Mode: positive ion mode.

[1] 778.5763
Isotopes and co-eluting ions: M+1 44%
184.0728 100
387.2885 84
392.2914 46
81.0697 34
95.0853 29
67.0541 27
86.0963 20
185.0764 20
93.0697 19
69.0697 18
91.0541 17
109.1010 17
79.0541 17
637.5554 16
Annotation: The ion is C45H81NO7P+. Class: Glycerophospholipids. Confidence 1.00. It comes off at 539 s. CE 32.
Fragment ions: m/z 67.0541 C5H7+; m/z 69.0697 C5H9+; m/z 79.0541 C6H7+; m/z 81.0697 C6H9+; m/z 86.0963 C5H12N+; m/z 91.0541 C7H7+; m/z 93.0697 C7H9+; m/z 95.0853 C7H11+; m/z 109.1010 C8H13+; m/z 184.0728 C5H15NO4P+; m/z 387.2885 C25H39O3+; m/z 637.5554 C43H73O3+

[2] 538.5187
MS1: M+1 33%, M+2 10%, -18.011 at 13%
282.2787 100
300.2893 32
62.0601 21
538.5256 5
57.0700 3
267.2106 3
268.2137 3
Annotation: C34H68NO3+; most likely C34H67NO3 as [M+H]+. No structure assigned. Class: Fatty Acyls. Confidence 0.96. It comes off at 540 s. CE 32.
Ranked candidates for C34H67NO3 [M+H]+: 0.28 2-(hexadecanoylamino)ethyl hexadecanoate, CCCCCCCCCCCCCCCC(=O)NCCOC(=O)CCCCCCCCCCCCCCC; 0.18 N-hexadecanoyl-N-(2-hydroxyethyl)hexadecanamide, CCCCCCCCCCCCCCCC(=O)N(CCO)C(=O)CCCCCCCCCCCCCCC; 0.04 2-(2-heptylnonanoylamino)ethyl 2-hexyldecanoate, CCCCCCCCC(CCCCCC)C(=O)OCCNC(=O)C(CCCCCCC)CCCCCCC; 0.50 other
Fragment ions: m/z 62.0601 C2H8NO+; m/z 282.2787 C18H36NO+; m/z 300.2893 C18H38NO2+

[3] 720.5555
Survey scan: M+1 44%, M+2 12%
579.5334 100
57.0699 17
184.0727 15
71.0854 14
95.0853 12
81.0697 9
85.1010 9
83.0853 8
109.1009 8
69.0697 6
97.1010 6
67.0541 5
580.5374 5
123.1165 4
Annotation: The ion is C39H79NO8P+. Class: Glycerophospholipids. Confidence 1.00. It comes off at 541 s. CE 32.
Fragment ions: m/z 57.0699 C4H9+; m/z 67.0541 C5H7+; m/z 69.0697 C5H9+; m/z 71.0854 C5H11+; m/z 81.0697 C6H9+; m/z 83.0853 C6H11+; m/z 85.1010 C6H13+; m/z 95.0853 C7H11+; m/z 97.1010 C7H13+; m/z 109.1009 C8H13+; m/z 184.0727 C5H15NO4P+; m/z 579.5334 C37H71O4+

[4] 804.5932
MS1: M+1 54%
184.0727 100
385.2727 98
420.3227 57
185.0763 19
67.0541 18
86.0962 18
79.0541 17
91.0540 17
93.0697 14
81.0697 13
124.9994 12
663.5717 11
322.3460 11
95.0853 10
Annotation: The ion is C47H83NO7P+. Class: Glycerophospholipids. Confidence 0.99. It comes off at 541 s. CE 32.
Fragment ions: m/z 67.0541 C5H7+; m/z 79.0541 C6H7+; m/z 81.0697 C6H9+; m/z 86.0962 C5H12N+; m/z 91.0540 C7H7+; m/z 93.0697 C7H9+; m/z 95.0853 C7H11+; m/z 124.9994 C2H6O4P+; m/z 184.0727 C5H15NO4P+; m/z 322.3460 C22H44N+; m/z 663.5717 C45H75O3+

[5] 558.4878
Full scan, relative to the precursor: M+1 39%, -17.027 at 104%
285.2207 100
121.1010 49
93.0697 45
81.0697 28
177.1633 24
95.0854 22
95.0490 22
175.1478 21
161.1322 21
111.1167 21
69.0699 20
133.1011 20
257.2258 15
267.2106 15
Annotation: C36H64NO3+; most likely C36H60O3 as [M+NH4]+. No structure assigned. Confidence 0.94. It comes off at 541 s. CE 32.
Fragment ions: m/z 69.0699 C5H9+; m/z 81.0697 C6H9+; m/z 93.0697 C7H9+; m/z 95.0490 C6H7O+; m/z 95.0854 C7H11+; m/z 111.1167 C8H15+; m/z 133.1011 C10H13+; m/z 161.1322 C12H17+; m/z 175.1478 C13H19+; m/z 177.1633 C13H21+; m/z 257.2258 C19H29+; m/z 267.2106 C20H27+; m/z 285.2207 C20H29O+

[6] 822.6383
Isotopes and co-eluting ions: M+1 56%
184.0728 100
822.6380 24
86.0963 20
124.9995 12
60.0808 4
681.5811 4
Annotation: Level 3: PC O-40:5 | C48H88NO7P | [M+H]+. It comes off at 542 s. CE 32.
Fragment ions: m/z 60.0808 C3H10N+; m/z 86.0963 C5H12N+; m/z 124.9995 C2H6O4P+; m/z 184.0728 C5H15NO4P+; m/z 822.6380 C48H89NO7P+ precursor

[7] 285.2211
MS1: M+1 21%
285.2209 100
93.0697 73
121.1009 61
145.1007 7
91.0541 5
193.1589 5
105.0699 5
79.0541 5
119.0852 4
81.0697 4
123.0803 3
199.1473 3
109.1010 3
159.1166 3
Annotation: The ion is C20H29O+. Class: Prenol lipids. Confidence 0.99. It comes off at 543 s. CE 32.
Fragment ions: m/z 79.0541 C6H7+; m/z 81.0697 C6H9+; m/z 91.0541 C7H7+; m/z 93.0697 C7H9+; m/z 105.0699 C8H9+; m/z 119.0852 C9H11+; m/z 145.1007 C11H13+; m/z 193.1589 C13H21O+ (loss of C7H8); m/z 285.2209 C20H29O+ precursor

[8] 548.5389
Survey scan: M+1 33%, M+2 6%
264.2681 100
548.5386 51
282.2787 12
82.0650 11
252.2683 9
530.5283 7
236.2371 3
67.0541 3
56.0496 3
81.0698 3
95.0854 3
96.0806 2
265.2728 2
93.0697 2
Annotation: The ion is C36H70NO2+. Class: Sphingolipids. Confidence 1.00. It comes off at 543 s. CE 32.
Fragment ions: m/z 82.0650 C5H8N+; m/z 252.2683 C17H34N+; m/z 264.2681 C18H34N+; m/z 282.2787 C18H36NO+; m/z 530.5283 C36H68NO+ (loss of H2O); m/z 548.5386 C36H70NO2+ precursor

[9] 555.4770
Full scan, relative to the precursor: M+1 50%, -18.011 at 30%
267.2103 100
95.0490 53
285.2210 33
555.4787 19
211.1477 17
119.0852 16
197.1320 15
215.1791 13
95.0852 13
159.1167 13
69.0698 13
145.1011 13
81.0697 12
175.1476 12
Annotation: Best ion formula, uncertain: C37H63O3+. Confidence 0.68. It comes off at 543 s. CE 32.
Fragment ions: m/z 69.0698 C5H9+; m/z 81.0697 C6H9+; m/z 95.0490 C6H7O+; m/z 95.0852 C7H11+; m/z 119.0852 C9H11+; m/z 145.1011 C11H13+; m/z 159.1167 C12H15+; m/z 175.1476 C13H19+; m/z 197.1320 C15H17+; m/z 211.1477 C16H19+; m/z 215.1791 C16H23+; m/z 267.2103 C20H27+; m/z 285.2210 C20H29O+; m/z 555.4787 C37H63O3+ precursor

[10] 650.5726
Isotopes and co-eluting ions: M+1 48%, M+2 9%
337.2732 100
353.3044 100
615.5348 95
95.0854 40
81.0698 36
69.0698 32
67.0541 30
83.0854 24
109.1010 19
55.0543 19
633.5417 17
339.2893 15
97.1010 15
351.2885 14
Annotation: Lipid: DG 18:2_19:1 (C40H72O5, [M+NH4]+). It comes off at 543 s. CE 32.
Fragment ions: m/z 55.0543 C4H7+; m/z 67.0541 C5H7+; m/z 69.0698 C5H9+; m/z 81.0698 C6H9+; m/z 83.0854 C6H11+; m/z 95.0854 C7H11+; m/z 97.1010 C7H13+; m/z 109.1010 C8H13+; m/z 337.2732 C21H37O3+; m/z 339.2893 C21H39O3+; m/z 351.2885 C22H39O3+; m/z 353.3044 C22H41O3+; m/z 615.5348 C40H71O4+ (loss of H2O + NH3); m/z 633.5417 C40H73O5+ (loss of NH3)

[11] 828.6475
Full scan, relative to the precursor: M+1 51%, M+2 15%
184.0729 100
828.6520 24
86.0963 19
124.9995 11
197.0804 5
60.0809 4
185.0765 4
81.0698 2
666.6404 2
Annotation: The ion is C47H91NO8P+. Class: Glycerophospholipids. Confidence 1.00. It comes off at 545 s. CE 32.
Fragment ions: m/z 86.0963 C5H12N+; m/z 124.9995 C2H6O4P+; m/z 184.0729 C5H15NO4P+; m/z 197.0804 C10H13O4+; m/z 828.6520 C47H91NO8P+ precursor

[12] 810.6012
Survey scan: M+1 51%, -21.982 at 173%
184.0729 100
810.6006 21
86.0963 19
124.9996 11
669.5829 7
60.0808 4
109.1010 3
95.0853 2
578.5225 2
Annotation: The ion is C46H85NO8P+. Class: Glycerophospholipids. Confidence 0.99. It comes off at 545 s. CE 32.
Fragment ions: m/z 86.0963 C5H12N+; m/z 124.9996 C2H6O4P+; m/z 184.0729 C5H15NO4P+; m/z 669.5829 C44H77O4+; m/z 810.6006 C46H85NO8P+ precursor

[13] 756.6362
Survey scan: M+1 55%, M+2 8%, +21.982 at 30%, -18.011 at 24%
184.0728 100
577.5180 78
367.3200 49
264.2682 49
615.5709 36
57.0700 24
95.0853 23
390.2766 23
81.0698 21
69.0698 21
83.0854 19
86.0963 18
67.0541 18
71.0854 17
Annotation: Level 3: HexCer 18:1;O2/20:0 | C44H85NO8 | [M+H]+. It comes off at 546 s. CE 32.
Fragment ions: m/z 57.0700 C4H9+; m/z 67.0541 C5H7+; m/z 69.0698 C5H9+; m/z 71.0854 C5H11+; m/z 81.0698 C6H9+; m/z 83.0854 C6H11+; m/z 95.0853 C7H11+; m/z 264.2682 C18H34N+; m/z 367.3200 C23H43O3+; m/z 390.2766 C27H36NO+; m/z 577.5180 C37H69O4+; m/z 615.5709 C41H75O3+

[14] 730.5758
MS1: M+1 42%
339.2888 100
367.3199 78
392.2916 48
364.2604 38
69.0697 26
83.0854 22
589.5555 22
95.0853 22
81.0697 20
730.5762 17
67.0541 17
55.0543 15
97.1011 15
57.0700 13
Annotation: The ion is C41H81NO7P+. Class: Glycerophospholipids. Confidence 0.99. It comes off at 547 s. CE 32.
Fragment ions: m/z 55.0543 C4H7+; m/z 57.0700 C4H9+; m/z 67.0541 C5H7+; m/z 69.0697 C5H9+; m/z 81.0697 C6H9+; m/z 83.0854 C6H11+; m/z 95.0853 C7H11+; m/z 97.1011 C7H13+; m/z 339.2888 C21H39O3+; m/z 367.3199 C23H43O3+; m/z 589.5555 C39H73O3+; m/z 730.5762 C41H81NO7P+ precursor

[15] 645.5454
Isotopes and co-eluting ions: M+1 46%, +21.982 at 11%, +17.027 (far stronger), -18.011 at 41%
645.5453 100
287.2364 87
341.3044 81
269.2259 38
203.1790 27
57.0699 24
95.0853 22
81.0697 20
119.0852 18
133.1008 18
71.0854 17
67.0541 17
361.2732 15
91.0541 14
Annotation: The ion is C41H73O5+. Class: Glycerolipids. Confidence 1.00. It comes off at 547 s. CE 32.
Fragment ions: m/z 57.0699 C4H9+; m/z 67.0541 C5H7+; m/z 71.0854 C5H11+; m/z 81.0697 C6H9+; m/z 91.0541 C7H7+; m/z 95.0853 C7H11+; m/z 119.0852 C9H11+; m/z 133.1008 C10H13+; m/z 203.1790 C15H23+; m/z 269.2259 C20H29+; m/z 287.2364 C20H31O+; m/z 341.3044 C21H41O3+; m/z 361.2732 C23H37O3+; m/z 645.5453 C41H73O5+ precursor

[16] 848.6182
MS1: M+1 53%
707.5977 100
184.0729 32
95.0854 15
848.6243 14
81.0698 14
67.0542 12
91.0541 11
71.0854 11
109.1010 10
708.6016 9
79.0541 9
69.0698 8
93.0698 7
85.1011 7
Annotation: The ion is C49H87NO8P+. Class: Glycerophospholipids. Confidence 0.97. It comes off at 547 s. CE 32.
Fragment ions: m/z 67.0542 C5H7+; m/z 69.0698 C5H9+; m/z 71.0854 C5H11+; m/z 79.0541 C6H7+; m/z 81.0698 C6H9+; m/z 85.1011 C6H13+; m/z 91.0541 C7H7+; m/z 93.0698 C7H9+; m/z 95.0854 C7H11+; m/z 109.1010 C8H13+; m/z 184.0729 C5H15NO4P+; m/z 707.5977 C47H79O4+; m/z 848.6243 C49H87NO8P+ precursor

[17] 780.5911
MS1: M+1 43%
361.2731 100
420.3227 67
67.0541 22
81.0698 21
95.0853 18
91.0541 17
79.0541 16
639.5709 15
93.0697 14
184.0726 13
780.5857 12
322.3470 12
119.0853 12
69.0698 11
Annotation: The ion is C45H83NO7P+. Class: Glycerophospholipids. Confidence 1.00. It comes off at 548 s. CE 32.
Fragment ions: m/z 67.0541 C5H7+; m/z 69.0698 C5H9+; m/z 79.0541 C6H7+; m/z 81.0698 C6H9+; m/z 91.0541 C7H7+; m/z 93.0697 C7H9+; m/z 95.0853 C7H11+; m/z 119.0853 C9H11+; m/z 184.0726 C5H15NO4P+; m/z 322.3470 C22H44N+; m/z 361.2731 C23H37O3+; m/z 639.5709 C43H75O3+; m/z 780.5857 C45H83NO7P+ precursor

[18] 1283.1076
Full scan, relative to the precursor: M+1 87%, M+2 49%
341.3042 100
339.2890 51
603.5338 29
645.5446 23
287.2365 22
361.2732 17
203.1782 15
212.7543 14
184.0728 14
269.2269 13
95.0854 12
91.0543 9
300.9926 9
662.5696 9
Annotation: Best ion formula, uncertain: C80H148NO10+. It comes off at 548 s. CE 32.
Fragment ions: m/z 91.0543 C7H7+; m/z 95.0854 C7H11+; m/z 184.0728 C9H12O4+•; m/z 203.1782 C15H23+; m/z 269.2269 C20H29+; m/z 287.2365 C20H31O+; m/z 339.2890 C21H39O3+; m/z 341.3042 C21H41O3+; m/z 361.2732 C23H37O3+

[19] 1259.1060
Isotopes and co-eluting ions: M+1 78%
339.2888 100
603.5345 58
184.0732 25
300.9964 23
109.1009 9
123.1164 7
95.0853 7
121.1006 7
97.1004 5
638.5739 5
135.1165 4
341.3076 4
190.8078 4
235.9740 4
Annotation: Best ion formula, uncertain: C78H148NO10+. It comes off at 549 s. CE 32.
Fragment ions: m/z 95.0853 C7H11+; m/z 97.1004 C7H13+; m/z 109.1009 C8H13+; m/z 135.1165 C10H15+; m/z 184.0732 C9H12O4+•; m/z 339.2888 C21H39O3+

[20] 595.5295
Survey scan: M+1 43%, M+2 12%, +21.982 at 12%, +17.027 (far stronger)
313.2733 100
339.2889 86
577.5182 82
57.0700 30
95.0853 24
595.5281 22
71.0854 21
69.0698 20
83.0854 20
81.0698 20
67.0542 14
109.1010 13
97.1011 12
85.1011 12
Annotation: Best ion formula, uncertain: C37H71O5+. Another ion of the same compound would help confirm this. Confidence 0.75. It comes off at 549 s. CE 32.
Fragment ions: m/z 57.0700 C4H9+; m/z 67.0542 C5H7+; m/z 69.0698 C5H9+; m/z 71.0854 C5H11+; m/z 81.0698 C6H9+; m/z 83.0854 C6H11+; m/z 85.1011 C6H13+; m/z 95.0853 C7H11+; m/z 97.1011 C7H13+; m/z 109.1010 C8H13+; m/z 313.2733 C19H37O3+; m/z 339.2889 C21H39O3+; m/z 577.5182 C37H69O4+ (loss of H2O); m/z 595.5281 C37H71O5+ precursor

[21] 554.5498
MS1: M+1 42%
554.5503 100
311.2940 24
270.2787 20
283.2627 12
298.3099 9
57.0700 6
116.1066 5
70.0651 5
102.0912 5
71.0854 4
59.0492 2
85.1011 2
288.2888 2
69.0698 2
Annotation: The ion is C35H72NO3+. Confidence 0.99. It comes off at 551 s. CE 32.
Fragment ions: m/z 57.0700 C4H9+; m/z 59.0492 C3H7O+; m/z 69.0698 C5H9+; m/z 71.0854 C5H11+; m/z 85.1011 C6H13+; m/z 270.2787 C17H36NO+; m/z 283.2627 C18H35O2+; m/z 288.2888 C17H38NO2+; m/z 298.3099 C19H40NO+; m/z 311.2940 C20H39O2+; m/z 554.5503 C35H72NO3+ precursor

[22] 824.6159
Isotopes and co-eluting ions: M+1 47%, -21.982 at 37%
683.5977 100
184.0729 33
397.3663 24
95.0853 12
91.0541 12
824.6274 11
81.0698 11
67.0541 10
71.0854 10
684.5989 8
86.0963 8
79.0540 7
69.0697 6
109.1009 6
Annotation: The ion is C47H87NO8P+. Class: Glycerophospholipids. Confidence 0.96. It comes off at 552 s. CE 32.
Fragment ions: m/z 67.0541 C5H7+; m/z 69.0697 C5H9+; m/z 71.0854 C5H11+; m/z 79.0540 C6H7+; m/z 81.0698 C6H9+; m/z 86.0963 C5H12N+; m/z 91.0541 C7H7+; m/z 95.0853 C7H11+; m/z 109.1009 C8H13+; m/z 184.0729 C5H15NO4P+; m/z 397.3663 C25H49O3+; m/z 683.5977 C45H79O4+

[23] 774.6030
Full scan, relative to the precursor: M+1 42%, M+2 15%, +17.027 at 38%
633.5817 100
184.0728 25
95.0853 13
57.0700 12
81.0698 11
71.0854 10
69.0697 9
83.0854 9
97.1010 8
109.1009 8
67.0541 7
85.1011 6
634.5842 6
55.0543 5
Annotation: The ion is C43H85NO8P+. Class: Glycerophospholipids. Confidence 1.00. It comes off at 552 s. CE 32.
Fragment ions: m/z 55.0543 C4H7+; m/z 57.0700 C4H9+; m/z 67.0541 C5H7+; m/z 69.0697 C5H9+; m/z 71.0854 C5H11+; m/z 81.0698 C6H9+; m/z 83.0854 C6H11+; m/z 85.1011 C6H13+; m/z 95.0853 C7H11+; m/z 97.1010 C7H13+; m/z 109.1009 C8H13+; m/z 184.0728 C5H15NO4P+; m/z 633.5817 C41H77O4+

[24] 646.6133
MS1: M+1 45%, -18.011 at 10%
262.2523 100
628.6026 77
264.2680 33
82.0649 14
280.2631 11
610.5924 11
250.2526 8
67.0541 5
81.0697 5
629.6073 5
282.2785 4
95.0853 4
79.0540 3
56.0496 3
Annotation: Cer 42:3;O2, C42H79NO3, [M+H]+; ceramide by its class-specific fragments. It comes off at 552 s. CE 32.
Fragment ions: m/z 67.0541 C5H7+; m/z 81.0697 C6H9+; m/z 82.0649 C5H8N+; m/z 250.2526 C17H32N+; m/z 262.2523 C18H32N+; m/z 264.2680 C18H34N+; m/z 280.2631 C18H34NO+; m/z 282.2785 C18H36NO+; m/z 610.5924 C42H76NO+ (loss of 2 H2O); m/z 628.6026 C42H78NO2+ (loss of H2O)

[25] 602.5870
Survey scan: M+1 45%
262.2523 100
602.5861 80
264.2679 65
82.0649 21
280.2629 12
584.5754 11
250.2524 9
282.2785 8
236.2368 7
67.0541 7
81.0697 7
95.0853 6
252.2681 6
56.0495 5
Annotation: The ion is C40H76NO2+. Class: Fatty Acyls. Confidence 1.00. It comes off at 554 s. CE 32.
Fragment ions: m/z 56.0495 C3H6N+; m/z 67.0541 C5H7+; m/z 81.0697 C6H9+; m/z 82.0649 C5H8N+; m/z 95.0853 C7H11+; m/z 236.2368 C16H30N+; m/z 250.2524 C17H32N+; m/z 252.2681 C17H34N+; m/z 262.2523 C18H32N+; m/z 264.2679 C18H34N+; m/z 280.2629 C18H34NO+; m/z 282.2785 C18H36NO+; m/z 584.5754 C40H74NO+ (loss of H2O); m/z 602.5861 C40H76NO2+ precursor

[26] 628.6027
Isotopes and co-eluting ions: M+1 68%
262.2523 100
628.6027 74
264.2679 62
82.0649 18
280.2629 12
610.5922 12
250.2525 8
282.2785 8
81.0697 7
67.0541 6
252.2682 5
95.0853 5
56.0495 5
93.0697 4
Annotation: The ion is C42H78NO2+. Confidence 0.99. It comes off at 554 s. CE 32.
Fragment ions: m/z 56.0495 C3H6N+; m/z 67.0541 C5H7+; m/z 81.0697 C6H9+; m/z 82.0649 C5H8N+; m/z 93.0697 C7H9+; m/z 95.0853 C7H11+; m/z 250.2525 C17H32N+; m/z 252.2682 C17H34N+; m/z 262.2523 C18H32N+; m/z 264.2679 C18H34N+; m/z 280.2629 C18H34NO+; m/z 282.2785 C18H36NO+; m/z 610.5922 C42H76NO+ (loss of H2O); m/z 628.6027 C42H78NO2+ precursor

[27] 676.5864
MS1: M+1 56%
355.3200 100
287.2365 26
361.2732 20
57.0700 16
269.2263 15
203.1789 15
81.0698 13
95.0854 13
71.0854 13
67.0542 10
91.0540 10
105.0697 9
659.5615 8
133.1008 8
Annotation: Level 3: DG 19:0_20:4 | C42H74O5 | [M+NH4]+. It comes off at 555 s. CE 32.
Fragment ions: m/z 57.0700 C4H9+; m/z 67.0542 C5H7+; m/z 71.0854 C5H11+; m/z 81.0698 C6H9+; m/z 91.0540 C7H7+; m/z 95.0854 C7H11+; m/z 105.0697 C8H9+; m/z 133.1008 C10H13+; m/z 203.1789 C15H23+; m/z 269.2263 C20H29+; m/z 287.2365 C20H31O+; m/z 355.3200 C22H43O3+; m/z 361.2732 C23H37O3+; m/z 659.5615 C42H75O5+ (loss of NH3)

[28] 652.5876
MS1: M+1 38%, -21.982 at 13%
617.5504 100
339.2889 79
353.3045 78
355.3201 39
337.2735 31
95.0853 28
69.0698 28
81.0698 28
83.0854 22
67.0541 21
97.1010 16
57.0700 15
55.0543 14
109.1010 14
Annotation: diacylglycerol; DG 37:2; C40H74O5; [M+NH4]+. It comes off at 555 s. CE 32.
Fragment ions: m/z 55.0543 C4H7+; m/z 57.0700 C4H9+; m/z 67.0541 C5H7+; m/z 69.0698 C5H9+; m/z 81.0698 C6H9+; m/z 83.0854 C6H11+; m/z 95.0853 C7H11+; m/z 97.1010 C7H13+; m/z 109.1010 C8H13+; m/z 337.2735 C21H37O3+; m/z 339.2889 C21H39O3+; m/z 353.3045 C22H41O3+; m/z 355.3201 C22H43O3+; m/z 617.5504 C40H73O4+ (loss of H2O + NH3)

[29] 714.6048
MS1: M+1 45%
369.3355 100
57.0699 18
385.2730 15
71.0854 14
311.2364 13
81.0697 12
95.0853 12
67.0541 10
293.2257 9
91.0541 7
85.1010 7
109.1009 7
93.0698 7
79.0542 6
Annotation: diacylglycerol; DG 20:0_22:6; C45H76O5; [M+NH4]+. Chain lengths come from the fragments; sn-positions and double-bond positions are open. It comes off at 555 s. CE 32.
Fragment ions: m/z 57.0699 C4H9+; m/z 67.0541 C5H7+; m/z 71.0854 C5H11+; m/z 79.0542 C6H7+; m/z 81.0697 C6H9+; m/z 85.1010 C6H13+; m/z 91.0541 C7H7+; m/z 93.0698 C7H9+; m/z 95.0853 C7H11+; m/z 109.1009 C8H13+; m/z 293.2257 C22H29+; m/z 311.2364 C22H31O+; m/z 369.3355 C23H45O3+; m/z 385.2730 C25H37O3+

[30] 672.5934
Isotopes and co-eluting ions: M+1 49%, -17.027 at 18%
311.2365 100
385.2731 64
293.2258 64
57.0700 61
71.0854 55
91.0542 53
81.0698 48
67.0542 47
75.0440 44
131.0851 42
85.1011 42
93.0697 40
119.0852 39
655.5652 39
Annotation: Best ion formula, uncertain: C43H78NO4+. It comes off at 556 s. CE 32.
Fragment ions: m/z 57.0700 C4H9+; m/z 67.0542 C5H7+; m/z 71.0854 C5H11+; m/z 75.0440 C3H7O2+; m/z 81.0698 C6H9+; m/z 85.1011 C6H13+; m/z 91.0542 C7H7+; m/z 93.0697 C7H9+; m/z 119.0852 C9H11+; m/z 131.0851 C10H11+; m/z 293.2258 C22H29+; m/z 311.2365 C22H31O+; m/z 655.5652 C43H75O4+ (loss of NH3)

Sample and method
Organism: Mus musculus
Instrument: Thermo Q Exactive HF hybrid Orbitrap
Medium: standard chow diet
Material: liver
Study: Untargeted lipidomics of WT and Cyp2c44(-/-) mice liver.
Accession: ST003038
